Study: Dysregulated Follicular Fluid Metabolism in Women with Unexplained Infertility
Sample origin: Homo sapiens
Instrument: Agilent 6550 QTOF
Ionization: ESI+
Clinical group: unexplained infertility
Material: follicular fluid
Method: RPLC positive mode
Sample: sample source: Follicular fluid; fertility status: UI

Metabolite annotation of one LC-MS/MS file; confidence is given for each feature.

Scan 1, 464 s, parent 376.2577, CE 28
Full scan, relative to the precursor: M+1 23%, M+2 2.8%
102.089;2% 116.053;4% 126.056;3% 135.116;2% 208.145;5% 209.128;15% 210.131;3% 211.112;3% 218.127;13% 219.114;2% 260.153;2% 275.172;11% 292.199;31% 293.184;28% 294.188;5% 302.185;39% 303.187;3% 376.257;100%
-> The ion is C21H34N3O3+. Likely class: Benzene and substituted derivatives.
Peaks:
  135.116: C10H15+
  208.145: C13H20O2+•
  209.128: C11H17N2O2+
  218.127: C12H16N3O+
  292.199: C16H26N3O2+
  293.184: C16H25N2O3+
  302.185: C17H24N3O2+
  376.257: C21H34N3O3+ precursor

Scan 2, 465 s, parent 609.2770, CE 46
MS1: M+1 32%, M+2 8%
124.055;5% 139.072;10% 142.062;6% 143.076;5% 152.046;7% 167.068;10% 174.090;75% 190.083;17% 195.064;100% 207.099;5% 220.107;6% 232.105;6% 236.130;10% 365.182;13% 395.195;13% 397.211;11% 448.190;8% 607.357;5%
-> Formula C33H40N2O9, ion [M+H]+. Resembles Reserpine (COC(=O)C1C2CC3c4[nH]c5cc(OC)ccc5c4CCN3CC2CC(OC(=O)c2cc(OC)c(OC)c(OC)c2)C1OC) but not peak for peak; possibly an isomer.
Peaks:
  167.068: C9H11O3+
  174.090: C11H12NO+
  195.064: C10H11O4+
  365.182: C19H27NO6+•
  397.211: C23H29N2O4+

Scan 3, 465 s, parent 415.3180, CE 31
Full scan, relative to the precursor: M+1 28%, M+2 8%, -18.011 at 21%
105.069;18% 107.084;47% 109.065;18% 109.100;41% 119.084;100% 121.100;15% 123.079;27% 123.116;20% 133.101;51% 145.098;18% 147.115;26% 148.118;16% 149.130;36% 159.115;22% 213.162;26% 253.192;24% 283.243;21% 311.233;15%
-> The ion is C27H43O3+.
Peaks:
  105.069: C8H9+
  107.084: C8H11+
  109.065: C7H9O+
  109.100: C8H13+
  119.084: C9H11+
  121.100: C9H13+
  123.079: C8H11O+
  123.116: C9H15+
  133.101: C10H13+
  159.115: C12H15+
  213.162: C16H21+

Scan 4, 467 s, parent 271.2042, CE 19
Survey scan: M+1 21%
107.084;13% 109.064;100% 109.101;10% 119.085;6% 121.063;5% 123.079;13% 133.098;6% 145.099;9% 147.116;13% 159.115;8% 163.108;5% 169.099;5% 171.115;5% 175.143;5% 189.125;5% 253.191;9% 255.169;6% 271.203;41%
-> The ion is C19H27O+.
Ranked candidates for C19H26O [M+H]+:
  Androstadienoned, CC12C=CCC1C1CCC3=CC(=O)CCC3(C)C1CC2 0.08
  CC12CCC(=O)C=C1CCC1C2CCC23CC2CCC13 0.05
  CC1CC=C2C1CCC1C2CCC2=CC(=O)CCC21C 0.05
  other 0.82
Peaks:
  109.064: C7H9O+
  109.101: C8H13+
  119.085: C9H11+
  123.079: C8H11O+
  147.116: C11H15+
  159.115: C12H15+
  169.099: C13H13+
  171.115: C13H15+
  189.125: C13H17O+
  271.203: C19H27O+ precursor

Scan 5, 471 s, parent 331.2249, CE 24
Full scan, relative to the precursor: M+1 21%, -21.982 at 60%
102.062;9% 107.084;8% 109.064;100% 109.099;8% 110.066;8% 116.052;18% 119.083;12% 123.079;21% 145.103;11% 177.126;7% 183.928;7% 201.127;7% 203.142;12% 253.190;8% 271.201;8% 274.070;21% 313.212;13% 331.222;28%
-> The ion is C21H31O3+.
Ranked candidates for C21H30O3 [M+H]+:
  16alpha-hydroxyprogesterone, CC(=O)C1C(O)CC2C3CCC4=CC(=O)CCC4(C)C3CCC21C 0.13
  hydroxyprogesterone, CC(=O)C1(O)CCC2C3CCC4=CC(=O)CCC4(C)C3CCC21C 0.13
  COC(=O)C1CCC2C3CCC4=CC(=O)CCC4(C)C3CCC12C 0.07
  other 0.67
Peaks:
  109.064: C7H9O+
  123.079: C8H11O+
  177.126: C12H17O+
  203.142: C14H19O+
  331.222: C21H31O3+ precursor

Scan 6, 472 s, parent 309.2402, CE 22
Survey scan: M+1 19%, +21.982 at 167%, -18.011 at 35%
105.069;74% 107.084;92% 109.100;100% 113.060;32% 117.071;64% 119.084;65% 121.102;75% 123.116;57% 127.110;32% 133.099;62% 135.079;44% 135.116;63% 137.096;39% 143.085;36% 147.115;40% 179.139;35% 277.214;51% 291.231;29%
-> The ion is C19H33O3+.
Peaks:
  105.069: C8H9+
  107.084: C8H11+
  109.100: C8H13+
  113.060: C6H9O2+
  123.116: C9H15+
  127.110: C8H15O+
  135.079: C9H11O+
  135.116: C10H15+
  137.096: C9H13O+
  143.085: C11H11+
  147.115: C11H15+
  277.214: C18H29O2+
  291.231: C19H31O2+

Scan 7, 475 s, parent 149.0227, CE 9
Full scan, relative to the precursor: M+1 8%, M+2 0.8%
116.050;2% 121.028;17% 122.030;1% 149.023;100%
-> The ion is C8H5O3+.
Peaks:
  121.028: C7H5O2+
  149.023: C8H5O3+ precursor

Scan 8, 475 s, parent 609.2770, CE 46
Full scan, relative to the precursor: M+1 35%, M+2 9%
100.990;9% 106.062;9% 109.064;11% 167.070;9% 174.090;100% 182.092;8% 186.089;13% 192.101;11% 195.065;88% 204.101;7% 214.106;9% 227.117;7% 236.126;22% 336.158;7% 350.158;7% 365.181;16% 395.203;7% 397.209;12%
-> Level 3: C33H40N2O9 | [M+H]+ | Reserpine or isomer | COC(=O)C1C2CC3c4[nH]c5cc(OC)ccc5c4CCN3CC2CC(OC(=O)c2cc(OC)c(OC)c(OC)c2)C1OC.
Peaks:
  174.090: C11H12NO+
  192.101: C11H14NO2+
  195.065: C10H11O4+
  204.101: C12H14NO2+
  214.106: C10H16NO4+
  227.117: C14H15N2O+
  236.126: C13H18NO3+
  336.158: C21H22NO3+
  365.181: C19H27NO6+•
  397.209: C23H29N2O4+

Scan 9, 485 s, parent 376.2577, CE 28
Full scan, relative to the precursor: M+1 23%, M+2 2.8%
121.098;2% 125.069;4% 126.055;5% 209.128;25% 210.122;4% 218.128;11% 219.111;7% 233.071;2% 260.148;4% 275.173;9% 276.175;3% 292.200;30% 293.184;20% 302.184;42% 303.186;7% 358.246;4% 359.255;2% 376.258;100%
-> The ion is C21H34N3O3+. Likely class: Benzene and substituted derivatives.
Peaks:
  209.128: C11H17N2O2+
  210.122: C10H16N3O2+
  218.128: C12H16N3O+
  219.111: C12H15N2O2+
  275.173: C16H23N2O2+
  292.200: C16H26N3O2+
  293.184: C16H25N2O3+
  302.184: C17H24N3O2+
  358.246: C21H32N3O2+
  376.258: C21H34N3O3+ precursor

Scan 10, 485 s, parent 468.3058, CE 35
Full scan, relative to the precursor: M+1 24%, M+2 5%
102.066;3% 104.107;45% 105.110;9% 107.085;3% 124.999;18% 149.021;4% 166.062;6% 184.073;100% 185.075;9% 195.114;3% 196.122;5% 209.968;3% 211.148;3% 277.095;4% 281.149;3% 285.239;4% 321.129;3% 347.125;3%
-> Fragments are those of a lysophosphatidylcholine. Mass fits LPC 14:0, C22H46NO7P, as [M+H]+. The spectrum gives chain length, not branching or attachment site.
Peaks:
  104.107: C5H14NO+
  124.999: C2H6O4P+
  166.062: C5H13NO3P+
  184.073: C5H15NO4P+

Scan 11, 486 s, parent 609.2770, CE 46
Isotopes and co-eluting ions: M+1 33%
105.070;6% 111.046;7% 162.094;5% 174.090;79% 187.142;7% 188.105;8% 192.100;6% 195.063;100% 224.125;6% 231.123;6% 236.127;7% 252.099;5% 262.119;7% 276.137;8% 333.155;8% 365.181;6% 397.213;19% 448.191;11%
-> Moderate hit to Reserpine, COC(=O)C1C2CC3c4[nH]c5cc(OC)ccc5c4CCN3CC2CC(OC(=O)c2cc(OC)c(OC)c(OC)c2)C1OC; C33H40N2O9 as [M+H]+. The formula is firmer than the structure.
Peaks:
  174.090: C11H12NO+
  192.100: C11H14NO2+
  195.063: C10H11O4+
  236.127: C13H18NO3+
  276.137: C19H18NO+
  397.213: C28H29O2+

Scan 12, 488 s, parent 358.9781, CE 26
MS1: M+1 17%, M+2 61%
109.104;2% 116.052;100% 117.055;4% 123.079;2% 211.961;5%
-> Not annotated.

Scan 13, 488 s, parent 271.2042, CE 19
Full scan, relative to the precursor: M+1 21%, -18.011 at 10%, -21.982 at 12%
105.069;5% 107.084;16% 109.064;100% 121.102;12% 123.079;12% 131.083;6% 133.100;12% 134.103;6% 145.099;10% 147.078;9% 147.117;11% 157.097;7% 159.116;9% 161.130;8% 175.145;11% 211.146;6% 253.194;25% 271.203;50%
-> The ion is C19H27O+.
Ranked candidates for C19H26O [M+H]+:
  Androstadienoned, CC12C=CCC1C1CCC3=CC(=O)CCC3(C)C1CC2 0.08
  CC12CCC(=O)C=C1CCC1C2CCC23CC2CCC13 0.05
  CC1CC=C2C1CCC1C2CCC2=CC(=O)CCC21C 0.05
  other 0.82
Peaks:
  105.069: C8H9+
  107.084: C8H11+
  109.064: C7H9O+
  123.079: C8H11O+
  133.100: C10H13+
  145.099: C11H13+
  147.117: C11H15+
  159.116: C12H15+
  253.194: C19H25+
  271.203: C19H27O+ precursor

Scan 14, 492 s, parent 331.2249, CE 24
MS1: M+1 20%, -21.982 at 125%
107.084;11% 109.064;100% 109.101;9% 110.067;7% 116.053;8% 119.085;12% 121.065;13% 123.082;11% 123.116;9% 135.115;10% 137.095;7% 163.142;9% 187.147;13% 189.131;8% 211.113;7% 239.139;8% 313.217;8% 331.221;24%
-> The ion is C21H31O3+.
Ranked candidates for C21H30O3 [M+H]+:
  16alpha-hydroxyprogesterone, CC(=O)C1C(O)CC2C3CCC4=CC(=O)CCC4(C)C3CCC21C 0.12
  hydroxyprogesterone, CC(=O)C1(O)CCC2C3CCC4=CC(=O)CCC4(C)C3CCC21C 0.08
  other 0.80
Peaks:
  109.064: C7H9O+
  109.101: C8H13+
  119.085: C9H11+
  121.065: C8H9O+
  123.116: C9H15+
  135.115: C10H15+
  137.095: C9H13O+
  187.147: C14H19+
  331.221: C21H31O3+ precursor

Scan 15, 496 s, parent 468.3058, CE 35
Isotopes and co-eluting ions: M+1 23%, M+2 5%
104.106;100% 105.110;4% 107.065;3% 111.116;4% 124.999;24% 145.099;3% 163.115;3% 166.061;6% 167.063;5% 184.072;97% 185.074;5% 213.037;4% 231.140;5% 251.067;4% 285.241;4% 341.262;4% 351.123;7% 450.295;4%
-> Fragments are those of a lysophosphatidylcholine. Mass fits LPC 14:0, C22H46NO7P, as [M+H]+.
Peaks:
  104.106: C5H14NO+
  124.999: C2H6O4P+
  184.072: C5H15NO4P+

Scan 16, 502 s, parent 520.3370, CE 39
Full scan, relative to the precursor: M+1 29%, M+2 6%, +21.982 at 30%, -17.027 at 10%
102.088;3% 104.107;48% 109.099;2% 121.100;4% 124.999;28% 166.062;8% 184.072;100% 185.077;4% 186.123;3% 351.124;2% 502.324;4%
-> LPC 18:2, C26H50NO7P, [M+H]+; lysophosphatidylcholine by its class-specific fragments. The chain is known only by its carbons and double bonds.
Peaks:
  104.107: C5H14NO+
  121.100: C9H13+
  124.999: C2H6O4P+
  166.062: C5H13NO3P+
  184.072: C5H15NO4P+

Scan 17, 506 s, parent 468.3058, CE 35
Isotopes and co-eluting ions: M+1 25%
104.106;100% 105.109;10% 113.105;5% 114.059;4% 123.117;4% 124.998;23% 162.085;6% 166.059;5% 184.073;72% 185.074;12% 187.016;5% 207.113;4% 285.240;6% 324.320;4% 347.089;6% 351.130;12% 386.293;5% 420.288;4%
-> LPC 14:0, C22H46NO7P, [M+H]+; lysophosphatidylcholine by its class-specific fragments.
Peaks:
  104.106: C5H14NO+
  124.998: C2H6O4P+
  184.073: C5H15NO4P+
  285.240: C17H33O3+

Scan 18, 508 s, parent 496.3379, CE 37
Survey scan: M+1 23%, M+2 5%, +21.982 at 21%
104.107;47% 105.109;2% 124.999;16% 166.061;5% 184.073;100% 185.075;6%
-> Level 3: LPC 16:0 | C24H50NO7P | [M+H]+.
Peaks:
  104.107: C5H14NO+
  124.999: C2H6O4P+
  166.061: C5H13NO3P+
  184.073: C5H15NO4P+

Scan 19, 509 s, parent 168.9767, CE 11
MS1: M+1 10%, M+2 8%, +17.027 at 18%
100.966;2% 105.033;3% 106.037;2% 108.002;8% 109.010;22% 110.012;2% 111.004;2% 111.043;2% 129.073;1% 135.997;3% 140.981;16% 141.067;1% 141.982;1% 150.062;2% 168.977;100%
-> Unknown.

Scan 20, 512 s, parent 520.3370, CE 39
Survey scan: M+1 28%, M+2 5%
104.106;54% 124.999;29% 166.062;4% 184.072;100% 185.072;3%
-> LPC 18:2, C26H50NO7P, [M+H]+; lysophosphatidylcholine by its class-specific fragments.
Peaks:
  104.106: C5H14NO+
  124.999: C2H6O4P+
  184.072: C5H15NO4P+

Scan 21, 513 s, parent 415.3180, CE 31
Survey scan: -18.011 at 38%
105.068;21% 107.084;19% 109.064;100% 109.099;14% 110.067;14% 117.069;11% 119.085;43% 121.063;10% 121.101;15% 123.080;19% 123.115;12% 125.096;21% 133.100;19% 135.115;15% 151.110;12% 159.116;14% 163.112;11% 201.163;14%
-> Likely formula C27H42O3 ([M+H]+, ion C27H43O3+). Likely class: Steroids and steroid derivatives.
Peaks:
  107.084: C8H11+
  109.064: C7H9O+
  117.069: C9H9+
  119.085: C9H11+
  121.101: C9H13+
  123.080: C8H11O+
  125.096: C8H13O+
  133.100: C10H13+
  151.110: C10H15O+
  159.116: C12H15+
  201.163: C15H21+

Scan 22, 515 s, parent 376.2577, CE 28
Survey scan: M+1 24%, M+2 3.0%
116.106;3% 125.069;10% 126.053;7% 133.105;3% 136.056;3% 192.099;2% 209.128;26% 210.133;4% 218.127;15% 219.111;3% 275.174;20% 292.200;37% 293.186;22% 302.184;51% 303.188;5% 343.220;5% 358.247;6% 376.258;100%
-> The ion is C21H34N3O3+. Likely class: Benzene and substituted derivatives.
Peaks:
  116.106: C6H14NO+
  125.069: C6H9N2O+
  209.128: C11H17N2O2+
  218.127: C12H16N3O+
  219.111: C12H15N2O2+
  275.174: C16H23N2O2+
  292.200: C16H26N3O2+
  293.186: C16H25N2O3+
  302.184: C17H24N3O2+
  358.247: C21H32N3O2+
  376.258: C21H34N3O3+ precursor

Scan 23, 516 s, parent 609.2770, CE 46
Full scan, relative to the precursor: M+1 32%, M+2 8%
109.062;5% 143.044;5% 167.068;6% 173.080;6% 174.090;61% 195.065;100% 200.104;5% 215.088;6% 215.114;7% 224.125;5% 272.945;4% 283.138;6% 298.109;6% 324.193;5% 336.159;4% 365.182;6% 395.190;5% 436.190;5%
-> Tentative: Reserpine (C33H40N2O9, [M+H]+), COC(=O)C1C2CC3c4[nH]c5cc(OC)ccc5c4CCN3CC2CC(OC(=O)c2cc(OC)c(OC)c(OC)c2)C1OC, or a close isomer.
Peaks:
  167.068: C9H11O3+
  174.090: C11H12NO+
  195.065: C10H11O4+
  336.159: C21H22NO3+

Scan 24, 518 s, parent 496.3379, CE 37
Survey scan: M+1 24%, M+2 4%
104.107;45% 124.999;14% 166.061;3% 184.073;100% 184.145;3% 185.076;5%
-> Fragments are those of a lysophosphatidylcholine. Mass fits LPC 16:0, C24H50NO7P, as [M+H]+.
Peaks:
  104.107: C5H14NO+
  124.999: C2H6O4P+
  184.073: C5H15NO4P+

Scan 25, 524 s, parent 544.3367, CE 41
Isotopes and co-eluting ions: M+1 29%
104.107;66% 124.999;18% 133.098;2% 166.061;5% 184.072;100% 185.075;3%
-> Lipid: LPC 20:4 (C28H50NO7P, [M+H]+). Double-bond position and branching are not determined.
Peaks:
  104.107: C5H14NO+
  124.999: C2H6O4P+
  166.061: C5H13NO3P+
  184.072: C5H15NO4P+

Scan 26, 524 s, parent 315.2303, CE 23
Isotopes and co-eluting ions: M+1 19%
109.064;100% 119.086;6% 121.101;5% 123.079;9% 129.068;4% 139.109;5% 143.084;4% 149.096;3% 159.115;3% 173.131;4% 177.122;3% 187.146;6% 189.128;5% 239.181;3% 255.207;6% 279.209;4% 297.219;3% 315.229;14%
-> The ion is C21H31O2+. Likely class: Steroids and steroid derivatives.
Peaks:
  109.064: C7H9O+
  119.086: C9H11+
  121.101: C9H13+
  123.079: C8H11O+
  143.084: C11H11+
  279.209: C21H27+
  315.229: C21H31O2+ precursor

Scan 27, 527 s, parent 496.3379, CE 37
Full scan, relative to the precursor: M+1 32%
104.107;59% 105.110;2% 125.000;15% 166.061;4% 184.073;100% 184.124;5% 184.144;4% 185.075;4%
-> Fragments are those of a lysophosphatidylcholine. Mass fits LPC 16:0, C24H50NO7P, as [M+H]+.
Peaks:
  104.107: C5H14NO+
  125.000: C2H6O4P+
  166.061: C5H13NO3P+
  184.073: C5H15NO4P+

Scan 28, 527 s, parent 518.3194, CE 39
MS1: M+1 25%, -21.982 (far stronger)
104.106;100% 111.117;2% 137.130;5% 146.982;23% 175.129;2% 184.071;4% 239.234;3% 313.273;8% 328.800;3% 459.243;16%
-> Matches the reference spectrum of LPC 16:0: C24H50NO7P, ion [M+Na]+.
Peaks:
  104.106: C5H14NO+

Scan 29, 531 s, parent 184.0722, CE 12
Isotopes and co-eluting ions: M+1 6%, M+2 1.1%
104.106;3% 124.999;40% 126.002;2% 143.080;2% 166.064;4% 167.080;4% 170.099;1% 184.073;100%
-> The ion is C5H15NO4P+. Possibly formed in the source.
Peaks:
  104.106: C5H14NO+
  124.999: C2H6O4P+
  184.073: C5H15NO4P+ precursor
